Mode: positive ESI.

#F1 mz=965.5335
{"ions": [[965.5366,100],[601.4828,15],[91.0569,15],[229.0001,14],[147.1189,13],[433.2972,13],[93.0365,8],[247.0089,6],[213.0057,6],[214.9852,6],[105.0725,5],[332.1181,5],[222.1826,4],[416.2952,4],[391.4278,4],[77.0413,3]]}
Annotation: Unassigned. It comes off at 7.1 min.

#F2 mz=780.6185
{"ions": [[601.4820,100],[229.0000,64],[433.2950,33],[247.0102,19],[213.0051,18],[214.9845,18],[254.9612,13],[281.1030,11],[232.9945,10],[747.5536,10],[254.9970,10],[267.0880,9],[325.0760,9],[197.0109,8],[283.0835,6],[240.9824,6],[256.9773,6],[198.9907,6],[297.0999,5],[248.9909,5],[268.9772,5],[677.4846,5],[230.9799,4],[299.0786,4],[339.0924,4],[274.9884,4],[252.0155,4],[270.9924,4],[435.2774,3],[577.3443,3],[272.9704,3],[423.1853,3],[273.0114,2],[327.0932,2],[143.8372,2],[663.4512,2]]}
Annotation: Not annotated. It comes off at 7.2 min.

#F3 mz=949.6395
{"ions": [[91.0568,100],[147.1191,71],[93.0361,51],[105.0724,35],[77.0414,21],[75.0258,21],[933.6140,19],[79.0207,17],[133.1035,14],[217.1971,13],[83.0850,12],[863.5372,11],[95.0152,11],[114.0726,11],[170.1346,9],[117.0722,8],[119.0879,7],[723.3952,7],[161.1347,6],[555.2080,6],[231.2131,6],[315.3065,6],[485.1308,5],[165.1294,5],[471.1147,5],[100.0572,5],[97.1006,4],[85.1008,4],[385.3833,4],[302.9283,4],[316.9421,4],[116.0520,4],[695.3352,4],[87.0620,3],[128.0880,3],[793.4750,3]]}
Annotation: No annotation. It comes off at 6.5 min.

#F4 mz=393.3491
{"ions": [[95.0850,100,"C7H11+"],[137.1317,58,"C10H17+"],[81.0695,51,"C6H9+"],[393.3490,25,"precursor"],[109.1006,20,"C8H13+"],[135.1159,18,"C10H15+"],[255.2098,14,"C19H27+"],[83.0851,13,"C6H11+"],[149.1316,13,"C11H17+"],[309.2552,13,"C23H33+"],[161.1314,12,"C12H17+"],[147.1159,11,"C11H15+"],[107.0849,10,"C8H11+"],[133.1004,9,"C10H13+"],[159.1159,9,"C12H15+"],[93.0694,9,"C7H9+"],[121.1005,9,"C9H13+"],[175.1470,9,"C13H19+"],[227.1786,8,"C17H23+"],[201.1620,8,"C15H21+"],[173.1312,8,"C13H17+"],[123.1161,7,"C9H15+"],[187.1467,7,"C14H19+"],[145.1002,7,"C11H13+"],[119.0845,7,"C9H11+"],[105.0691,6,"C8H9+"],[199.1474,6,"C15H19+"],[311.2723,5],[215.1783,5,"C16H23+"],[213.1622,5,"C16H21+"],[253.1939,4,"C19H25+"],[97.1006,4,"C7H13+"],[295.2402,4,"C22H31+"],[79.0541,4,"C6H7+"],[217.1939,4],[163.1471,4]]}
Annotation: Tentative composition C29H45+. Confidence 0.87. It comes off at 6.7 min.

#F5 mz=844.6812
{"ions": [[664.6199,100,"C42H82NO4+"],[262.2508,52,"C18H32N+"],[280.2618,46,"C18H34NO+"],[682.6315,34,"C42H84NO5+"],[776.5129,28],[298.2715,22,"C18H36NO2+"],[646.6078,20,"C42H80NO3+"],[263.2344,13,"C18H31O+"],[167.9782,11],[245.2243,9,"C18H29+"],[628.6023,7],[107.0847,7,"C8H11+"],[85.1003,7,"C6H13+"],[81.0694,7,"C6H9+"],[93.0691,6,"C7H9+"],[83.0849,6,"C6H11+"],[499.6588,6],[282.6882,6],[81.8884,5],[135.1157,5,"C10H15+"]]}
Annotation: Likely formula C48H93NO10 ([M+H]+, ion C48H94NO10+). Likely class: Sphingolipids. Confidence 0.96. It comes off at 7.7 min.

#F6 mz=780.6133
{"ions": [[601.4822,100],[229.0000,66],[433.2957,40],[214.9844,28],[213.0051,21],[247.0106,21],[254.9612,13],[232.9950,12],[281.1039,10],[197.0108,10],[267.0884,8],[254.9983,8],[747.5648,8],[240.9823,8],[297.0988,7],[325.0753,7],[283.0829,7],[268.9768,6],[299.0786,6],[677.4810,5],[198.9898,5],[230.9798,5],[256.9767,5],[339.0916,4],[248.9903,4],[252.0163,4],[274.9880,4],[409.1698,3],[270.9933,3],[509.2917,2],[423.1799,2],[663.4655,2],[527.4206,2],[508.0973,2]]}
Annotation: Unassigned. It comes off at 6.3 min.

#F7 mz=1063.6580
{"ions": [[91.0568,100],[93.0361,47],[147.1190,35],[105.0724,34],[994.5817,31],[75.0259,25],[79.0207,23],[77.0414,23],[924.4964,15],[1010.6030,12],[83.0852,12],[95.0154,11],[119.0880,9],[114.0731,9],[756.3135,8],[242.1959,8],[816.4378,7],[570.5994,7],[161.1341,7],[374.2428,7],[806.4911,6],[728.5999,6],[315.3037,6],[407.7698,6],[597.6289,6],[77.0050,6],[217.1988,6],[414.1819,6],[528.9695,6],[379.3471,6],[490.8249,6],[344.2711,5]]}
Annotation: Unassigned. It comes off at 6.9 min.

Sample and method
Species: Cucumis melo
Instrument: Q Exactive
Preparation in this study: Radicles extracted with methanol; C18 UHPLC (Kinetex 50x2 mm) with water/acetonitrile + 0.1% formic acid gradient; Q-Exactive positive-mode data-dependent MS/MS.
Material: seed radicle
Treatment: fengycin
Dataset: Bacterized roots 3 (missing samples)
